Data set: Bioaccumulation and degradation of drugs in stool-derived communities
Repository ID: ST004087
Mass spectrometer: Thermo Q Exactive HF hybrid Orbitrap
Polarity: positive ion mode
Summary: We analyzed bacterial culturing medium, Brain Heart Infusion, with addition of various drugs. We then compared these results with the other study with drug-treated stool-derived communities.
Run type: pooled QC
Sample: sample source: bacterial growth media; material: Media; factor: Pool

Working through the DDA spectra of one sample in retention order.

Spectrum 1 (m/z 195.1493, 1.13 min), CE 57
peak_list = [(125.0712, 100, "C6H9N2O+"), (70.0657, 59, "C4H8N+"), (153.0660, 16), (195.1489, 9, "C11H19N2O+ (precursor)")]
What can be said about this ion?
Composition C11H19N2O+; not identified further.

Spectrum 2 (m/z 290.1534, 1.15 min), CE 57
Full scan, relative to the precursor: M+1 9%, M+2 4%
peak_list = [(181.0973, 100, "C9H13N2O2+"), (245.0955, 64, "C10H17N2O3S+"), (70.0657, 23, "C4H8N+"), (125.0710, 15, "C6H9N2O+"), (153.1021, 4), (84.0449, 3), (227.0842, 2), (181.0700, 2)]
Which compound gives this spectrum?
Ion formula probably C12H24N3O3S+.

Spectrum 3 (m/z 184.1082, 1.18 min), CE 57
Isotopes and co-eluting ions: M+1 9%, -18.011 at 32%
peak_list = [(166.0977, 100, "C8H12N3O+"), (70.0657, 56, "C4H8N+"), (138.1027, 19, "C7H12N3+"), (184.1086, 19, "C8H14N3O2+ (precursor)"), (69.0453, 15, "C3H5N2+"), (71.0498, 5), (56.9428, 4), (113.9639, 3), (72.9377, 3), (114.9661, 3), (131.9745, 3), (132.9771, 2), (95.0607, 2), (110.0795, 2), (96.0444, 2), (57.9429, 2)]
Best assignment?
Composition C8H14N3O2+; not identified further.

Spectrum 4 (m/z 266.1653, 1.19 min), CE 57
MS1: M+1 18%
peak_list = [(266.1654, 100, "C17H20N3+ (precursor)"), (195.0919, 63, "C13H11N2+"), (72.0813, 31, "C4H10N+"), (194.0840, 25, "C13H10N2+•"), (209.1074, 7, "C14H13N2+"), (167.0730, 5), (168.0808, 3, "C12H10N+"), (110.0606, 3), (65.0391, 3, "C5H5+"), (115.0547, 2, "C9H7+"), (193.0759, 2), (178.0652, 2, "C13H8N+"), (180.0814, 2, "C13H10N+"), (179.0745, 2), (92.0500, 1, "C6H6N+"), (70.0656, 1, "C4H8N+"), (91.0546, 1, "C7H7+ benzyl/tropylium"), (223.1232, 1), (169.0648, 1)]
Which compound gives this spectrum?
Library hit: Mirtazapine; C17H19N3; [M+H]+; CN1CCN2c3ncccc3Cc3ccccc3C2C1.

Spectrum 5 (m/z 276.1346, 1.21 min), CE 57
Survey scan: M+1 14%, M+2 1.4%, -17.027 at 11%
peak_list = [(120.0810, 100, "C8H10N+"), (259.1079, 71, "C14H15N2O3+"), (84.0449, 42, "C4H6NO+"), (231.1129, 27, "C13H15N2O2+"), (103.0546, 22, "C8H7+"), (91.0547, 9, "C7H7+"), (186.0914, 6, "C12H12NO+"), (56.0500, 5, "C3H6N+"), (276.1349, 4, "C14H18N3O3+ (precursor)"), (93.0703, 4), (95.0496, 2)]
Best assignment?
Composition C14H18N3O3+; not identified further. Likely class: Carboxylic acids and derivatives.
Possible structures for C14H17N3O3 [M+H]+ (probability): Cyclo(S-Phe-S-Gln), NC(=O)CCC1NC(=O)C(Cc2ccccc2)NC1=O, p=30%; none of these, p=70%

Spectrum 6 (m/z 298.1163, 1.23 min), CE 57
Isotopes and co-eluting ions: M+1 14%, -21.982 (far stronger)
peak_list = [(298.1165, 100, "C14H17N3NaO3+ (precursor)"), (136.0619, 11), (235.1082, 4, "C12H15N2O3+"), (253.1189, 3, "C13H16N3NaO+•"), (72.0812, 2, "C4H10N+"), (86.0967, 2, "C5H12N+"), (70.0655, 2, "C4H8N+"), (153.1017, 1, "C8H13N2O+"), (125.1547, 1), (65.9915, 1), (60.9765, 1)]
Identity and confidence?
Composition C14H17N3NaO3+; not identified further. Likely class: Carboxylic acids and derivatives. Another ion of the same compound would help confirm this.

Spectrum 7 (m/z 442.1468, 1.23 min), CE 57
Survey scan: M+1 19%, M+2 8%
peak_list = [(442.1468, 100, "C19H28N3O5S2+ (precursor)"), (198.0585, 51, "C9H12NO2S+ (piece *CCc1ccc(NS(C)(=O)=O)cc1)"), (120.0811, 40, "C8H10N+"), (118.0654, 33, "C8H8N+"), (91.0547, 29, "C7H7+ benzyl/tropylium"), (119.0733, 29, "C8H9N+•"), (103.0547, 8, "C8H7+"), (255.1165, 7, "C12H19N2O2S+ (piece *CCN(C)CCc1ccc(NS(C)(=O)=O)cc1)"), (92.0625, 5, "C7H8+•"), (107.0733, 5), (95.0496, 4, "C6H7O+"), (93.0578, 3), (106.0655, 3, "C7H8N+"), (179.1179, 3, "C10H15N2O+"), (117.0576, 2), (65.0391, 2, "C5H5+"), (121.0650, 2, "C8H9O+"), (93.0702, 2, "C7H9+"), (94.0655, 2, "C6H8N+"), (58.0657, 2, "C3H8N+"), (79.0548, 1, "C6H7+"), (176.1315, 1), (104.0499, 1, "C7H6N+"), (53.0393, 1), (257.0963, 1, "C11H17N2O3S+ (piece *CN(C)CCOc1ccc(NS(C)(=O)=O)cc1)"), (363.1621, 1)]
Which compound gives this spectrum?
Dofetilide, C19H27N3O5S2, [M+H]+, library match (level 2). SMILES C(CN(C)CCOc1ccc(NS(C)(=O)=O)cc1)c1ccc(NS(C)(=O)=O)cc1 Regioisomers cannot be ruled out by MS2. Belongs to Benzenoids > Benzene and substituted derivatives.

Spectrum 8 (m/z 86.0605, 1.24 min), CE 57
peak_list = [(86.0605, 100, "C4H8NO+ (precursor)"), (69.0340, 8, "C4H5O+"), (69.0704, 3), (57.0579, 2), (68.0499, 1, "C4H6N+"), (56.0500, 1, "C3H6N+"), (58.0656, 1, "C3H8N+")]
Annotation?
C4H8NO+; most likely C4H7NO as [M+H]+. No structure assigned.
Possible structures (probability): 2-Pyrrolidinone, OC1=NCCC1 as [M+H]+, p=12%; gamma-Aminobutyric acid, NCCCC(=O)O as [M+H-H2O]+, p=4%; none of these, p=84%

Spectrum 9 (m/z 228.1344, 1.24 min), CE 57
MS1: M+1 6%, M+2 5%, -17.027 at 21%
peak_list = [(211.1078, 100, "C10H15N2O3+"), (72.0813, 81, "C4H10N+"), (183.1129, 67, "C9H15N2O2+"), (84.0449, 58, "C4H6NO+"), (55.0548, 15, "C4H7+"), (228.1347, 10, "C10H18N3O3+ (precursor)"), (138.0913, 7, "C8H12NO+"), (155.1180, 6, "C8H15N2O+"), (56.0501, 6, "C3H6N+"), (200.1395, 3), (99.0555, 2), (84.0809, 2)]
Annotation?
C10H18N3O3+; most likely C10H17N3O3 as [M+H]+. No structure assigned. Likely class: Carboxylic acids and derivatives.
Possible structures for C10H17N3O3 [M+H]+ (probability): CC(C)C1NC(=O)C(CCC(N)=O)NC1=O (in silico), p=19%; none of these, p=81%

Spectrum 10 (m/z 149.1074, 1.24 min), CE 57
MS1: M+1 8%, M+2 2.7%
peak_list = [(149.1074, 100, "C9H13N2+ (precursor)"), (80.0500, 8, "C5H6N+"), (107.0606, 4, "C6H7N2+"), (139.0867, 4), (66.0344, 3, "C4H4N+"), (108.0687, 2, "C6H8N2+•"), (125.0711, 2), (121.0763, 2, "C7H9N2+"), (133.0758, 2, "C8H9N2+"), (65.0391, 1, "C5H5+"), (53.0392, 1, "C4H5+"), (94.0529, 1, "C5H6N2+•"), (134.0839, 1), (105.0340, 1), (121.0288, 1), (119.0602, 1, "C7H7N2+")]
What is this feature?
Composition C9H13N2+; not identified further.

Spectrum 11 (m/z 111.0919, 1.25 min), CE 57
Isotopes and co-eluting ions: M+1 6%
peak_list = [(111.0920, 100, "C6H11N2+ (precursor)"), (70.0657, 78, "C4H8N+"), (96.0686, 62), (109.0763, 22), (83.0609, 17, "C4H7N2+"), (82.0531, 14), (84.0812, 14, "C5H10N+"), (94.0654, 10, "C6H8N+"), (95.0608, 9, "C5H7N2+"), (82.0656, 9, "C5H8N+"), (56.0500, 4, "C3H6N+"), (68.0500, 4, "C4H6N+"), (81.0451, 3, "C4H5N2+"), (97.0095, 2), (67.0550, 2)]
Which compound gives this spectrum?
Composition C6H11N2+; not identified further.

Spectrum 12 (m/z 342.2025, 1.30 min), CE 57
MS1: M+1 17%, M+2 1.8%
peak_list = [(72.0813, 100, "C4H10N+"), (86.0968, 83, "C5H12N+"), (118.0865, 72, "C5H12NO2+"), (84.0449, 61, "C4H6NO+"), (197.1286, 38, "C10H17N2O2+"), (132.1019, 18, "C6H14NO2+"), (55.0549, 17, "C4H7+"), (69.0704, 12, "C5H9+"), (129.0659, 10, "C5H9N2O2+"), (56.0501, 9, "C3H6N+"), (183.1135, 9, "C9H15N2O2+"), (211.1089, 8, "C10H15N2O3+"), (225.1237, 8, "C11H17N2O3+"), (141.1021, 5, "C7H13N2O+"), (70.0658, 3), (85.0403, 3), (295.8917, 3), (169.0966, 2), (57.0579, 2), (303.1063, 2), (83.9108, 2)]
Annotation?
Composition C16H28N3O5+; not identified further. Likely class: Polypeptides.
Possible structures (probability): Glu-Ile-Val, CCC(C)C(NC(=O)C(N)CCC(=O)O)C(=O)NC(C(=O)O)C(C)C as [M+H-H2O]+, p=11%; CCC(C)C(NC(=O)C1CCC(=O)N1)C(=O)NC(C(=O)O)C(C)C as [M+H]+ (in silico), p=9%; none of these, p=80%

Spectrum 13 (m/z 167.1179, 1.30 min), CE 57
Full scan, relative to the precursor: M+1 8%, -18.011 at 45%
peak_list = [(167.1179, 100, "C9H15N2O+ (precursor)"), (109.0763, 68, "C6H9N2+"), (59.0497, 32, "C3H7O+"), (121.0844, 15), (123.0918, 14, "C7H11N2+"), (125.0912, 6), (139.0325, 5), (107.0608, 4, "C6H7N2+"), (104.0577, 4), (108.0685, 3), (68.0499, 3), (124.0869, 3), (82.0656, 2), (95.0604, 2), (120.0807, 2), (139.0504, 2)]
Which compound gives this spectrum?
Composition C9H15N2O+; not identified further.

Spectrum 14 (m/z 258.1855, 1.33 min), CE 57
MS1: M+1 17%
peak_list = [(258.1852, 100, "C17H24NO+ (precursor)"), (157.0648, 27, "C11H9O+"), (199.1118, 11, "C14H15O+"), (133.0649, 11, "C9H9O+"), (201.1274, 10, "C14H17O+"), (145.0649, 5, "C10H9O+"), (105.0702, 4, "C8H9+"), (129.0699, 3, "C10H9+"), (159.0803, 3, "C11H11O+"), (128.0624, 2), (107.0493, 2, "C7H7O+ hydroxybenzyl"), (131.0492, 2, "C9H7O+"), (91.0546, 1), (115.0546, 1, "C9H7+"), (117.0700, 1, "C9H9+"), (144.0569, 1), (79.0548, 1), (155.0606, 1), (185.0961, 1, "C13H13O+"), (121.0651, 1, "C8H9O+"), (69.0705, 1, "C5H9+"), (171.0803, 1)]
What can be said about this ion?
[M+H]+, C17H23NO, CN1CCC23CCCCC2C1Cc1ccc(O)cc13, Dextrorphan [level 2]. Belongs to Morphinans.

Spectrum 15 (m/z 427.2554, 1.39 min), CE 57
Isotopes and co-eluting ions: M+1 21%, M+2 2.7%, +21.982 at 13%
peak_list = [(70.0657, 100, "C4H8N+"), (215.1393, 48, "C10H19N2O3+"), (195.1130, 33, "C10H15N2O2+"), (272.1605, 22, "C12H22N3O4+"), (128.1071, 21, "C7H14NO+"), (86.0969, 16, "C5H12N+"), (213.1233, 12, "C10H17N2O3+"), (127.0867, 11, "C6H11N2O+"), (139.1233, 10, "C8H15N2+"), (155.0814, 9, "C7H11N2O2+"), (72.0449, 8, "C3H6NO+"), (83.0609, 7, "C4H7N2+"), (167.1181, 7, "C9H15N2O+"), (427.2542, 6, "C20H35N4O6+ (precursor)"), (409.2447, 6, "C20H33N4O5+"), (185.1285, 5, "C9H17N2O2+"), (314.1729, 4), (70.0294, 4), (310.1770, 4), (68.0502, 3), (72.0815, 3), (157.1340, 3), (169.0981, 2), (86.0608, 2)]
What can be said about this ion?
C20H35N4O6+; most likely C20H34N4O6 as [M+H]+. No structure assigned.
Possible structures for C20H34N4O6 [M+H]+ (probability): CC(=O)NC(CC(C)C)C(=O)NCC(=O)N1CCCC1C(=O)NC(C(=O)O)C(C)C (in silico), p=12%; none of these, p=88%

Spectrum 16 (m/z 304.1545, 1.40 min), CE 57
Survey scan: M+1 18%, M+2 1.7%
peak_list = [(304.1543, 100, "C17H22NO4+ (precursor)"), (138.0914, 88, "C8H12NO+"), (103.0546, 46, "C8H7+"), (156.1020, 40, "C8H14NO2+"), (121.0650, 24, "C8H9O+"), (95.0495, 12, "C6H7O+"), (79.0547, 11, "C6H7+"), (110.0967, 11, "C7H12N+"), (98.0605, 9, "C5H8NO+"), (97.0526, 8), (70.0657, 7, "C4H8N+"), (81.0340, 6, "C5H5O+"), (53.0393, 5, "C4H5+"), (82.0657, 5, "C5H8N+"), (94.0655, 5, "C6H8N+"), (91.0545, 4, "C7H7+"), (105.0452, 4), (110.0602, 3), (84.0812, 3), (96.0810, 3), (96.0445, 3), (68.0500, 2), (67.0548, 2), (108.0811, 2), (81.0703, 2)]
Annotation?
C17H22NO4+; most likely C17H21NO4 as [M+H]+. No structure assigned.
Possible structures for C17H21NO4 [M+H]+ (probability): CN1C2CC(OC(=O)C(O)Cc3ccccc3)CC1C1OC12, p=5%; CN1CCC(OC(=O)C(CO)c2ccccc2)CC1C1=CO1, p=4%; CN1C2CC3CC1C(O3)C2OC(=O)C(CO)c1ccccc1 (in silico), p=4%; none of these, p=87%

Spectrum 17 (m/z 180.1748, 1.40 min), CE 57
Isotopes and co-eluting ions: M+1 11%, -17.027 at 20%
peak_list = [(163.1481, 100, "C12H19+"), (107.0858, 37, "C8H11+"), (180.1747, 24, "C12H22N+ (precursor)"), (91.0546, 9, "C7H7+"), (93.0703, 5, "C7H9+"), (105.0701, 4), (79.0547, 3, "C6H7+"), (121.1015, 2, "C9H13+"), (109.0649, 2), (81.0703, 2, "C6H9+"), (95.0859, 2, "C7H11+")]
Identity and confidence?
Level 2: Memantine | C12H21N | [M+H]+ | CC12CC3CC(C)(C1)CC(N)(C3)C2

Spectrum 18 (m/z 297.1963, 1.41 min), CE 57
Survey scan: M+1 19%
peak_list = [(297.1962, 100, "C19H25N2O+ (precursor)"), (110.0967, 23, "C7H12N+ (piece *C1CN2CCC1CC2)"), (82.0656, 10, "C5H8N+"), (81.0703, 5, "C6H9+"), (79.0547, 4, "C6H7+"), (188.1076, 3, "C12H14NO+ (piece *N1CC2CCCc3cccc(c32)C1=O)"), (68.0500, 3, "C4H6N+"), (58.0658, 3), (55.0548, 3, "C4H7+"), (56.0500, 2, "C3H6N+"), (95.0733, 2), (91.0545, 2, "C7H7+ benzyl/tropylium"), (80.0498, 1, "C5H6N+"), (170.0963, 1, "C12H12N+"), (93.0700, 1, "C7H9+"), (94.0652, 1, "C6H8N+"), (145.1010, 1, "C11H13+"), (117.0700, 1, "C9H9+"), (200.1070, 1, "C13H14NO+"), (53.0391, 1, "C4H5+"), (69.0577, 1), (95.0494, 1), (67.0545, 1, "C5H7+"), (67.0421, 1), (54.0344, 1, "C3H4N+"), (128.0621, 1), (143.0854, 1, "C11H11+"), (115.0544, 1)]
Which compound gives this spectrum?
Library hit: Palonosetron; C19H24N2O; [M+H]+; O=C1c2cccc3c2C(CCC3)CN1C1CN2CCC1CC2.

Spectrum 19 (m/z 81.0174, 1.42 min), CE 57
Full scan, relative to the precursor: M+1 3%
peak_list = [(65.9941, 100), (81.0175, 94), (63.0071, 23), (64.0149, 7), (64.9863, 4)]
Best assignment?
Unknown.

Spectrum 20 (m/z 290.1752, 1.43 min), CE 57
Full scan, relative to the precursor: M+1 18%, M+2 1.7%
peak_list = [(290.1752, 100, "C17H24NO3+ (precursor)"), (124.1123, 45, "C8H14N+"), (93.0703, 26, "C7H9+"), (91.0546, 13, "C7H7+"), (67.0548, 9, "C5H7+"), (95.0496, 7, "C6H7O+"), (103.0546, 6, "C8H7+"), (105.0450, 3), (82.0656, 3, "C5H8N+"), (68.0500, 3, "C4H6N+"), (53.0392, 3, "C4H5+"), (70.0657, 2), (65.0392, 1), (95.0860, 1), (142.1232, 1), (79.0548, 1), (98.0968, 1), (96.0813, 1), (83.0734, 1), (77.0391, 1), (125.1201, 1), (121.0651, 1)]
What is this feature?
Composition C17H24NO3+; not identified further. Likely class: Tropane alkaloids.

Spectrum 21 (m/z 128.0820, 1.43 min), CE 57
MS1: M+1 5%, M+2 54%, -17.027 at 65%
peak_list = [(128.0818, 100, "C5H10N3O+ (precursor)"), (57.0453, 44, "C2H5N2+"), (82.0656, 21), (100.0878, 18, "C4H10N3+"), (58.0659, 7, "C3H8N+"), (100.0767, 6), (55.0550, 5, "C4H7+"), (110.0612, 5), (66.9050, 4), (51.0383, 4), (117.0342, 4)]
What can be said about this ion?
Composition C5H10N3O+; not identified further.
Possible structures for C5H9N3O [M+H]+ (probability): 2-imino-1,5-dimethylimidazolidin-4-one, CC1C(=O)NC(=N)N1C, p=8%; 2-imino-1,3-dimethylimidazolidin-4-one, CN1CC(=O)N(C)C1=N, p=6%; 5-methyl-2-methyliminoimidazolidin-4-one, CN=C1NC(=O)C(C)N1, p=5%; none of these, p=81%

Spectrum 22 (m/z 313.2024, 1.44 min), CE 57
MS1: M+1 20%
peak_list = [(313.2024, 100, "C18H25N4O+ (precursor)"), (138.1279, 58, "C9H16N+ (piece *C1CC2CCCC(C1)N2C)"), (70.0657, 17, "C4H8N+"), (159.0555, 15, "C9H7N2O+ (piece *C(=O)c1nn(C)c2ccccc12)"), (79.0547, 12, "C6H7+"), (81.0704, 7, "C6H9+"), (96.0813, 5, "C6H10N+"), (177.0659, 4), (112.1123, 3, "C7H14N+"), (97.0890, 3), (91.0548, 3, "C7H7+"), (82.0657, 2, "C5H8N+"), (104.0499, 2, "C7H6N+"), (107.0859, 2, "C8H11+"), (67.0548, 2, "C5H7+"), (95.0497, 2, "C6H7O+"), (282.1606, 1, "C17H20N3O+")]
Identity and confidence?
Neutral formula C18H24N4O ([M+H]+); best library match Granisetron, SMILES CN1C2CCCC1CC(NC(=O)c1nn(C)c3ccccc13)C2.
